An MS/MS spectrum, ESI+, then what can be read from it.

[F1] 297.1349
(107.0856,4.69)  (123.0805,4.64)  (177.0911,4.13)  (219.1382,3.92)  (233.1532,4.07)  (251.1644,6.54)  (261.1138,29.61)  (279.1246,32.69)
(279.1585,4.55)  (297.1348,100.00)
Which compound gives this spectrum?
Level 4: C16H16N4O2 | [M+H]+. RT = 419 s.
Assigned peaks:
297.1348 = C16H17N4O2+ (precursor)
279.1246 = C16H15N4O+ (loss of H2O)
261.1138 = C16H13N4+ (loss of 2 H2O)
177.0911 = C11H13O2+ (loss of C5H4N4)
123.0805 = C8H11O+ (loss of C8H6N4O)
107.0856 = C8H11+ (loss of C8H6N4O2)

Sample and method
Source given for the study: environmental samples
Mass spectrometer: Q Exactive
Preparation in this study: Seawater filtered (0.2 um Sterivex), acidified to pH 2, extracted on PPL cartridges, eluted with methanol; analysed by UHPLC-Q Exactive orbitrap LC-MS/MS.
This injection: extract: PPL solid-phase extraction, methanol eluate; material: seawater dissolved organic matter extract; setting: dark incubation experiment
Data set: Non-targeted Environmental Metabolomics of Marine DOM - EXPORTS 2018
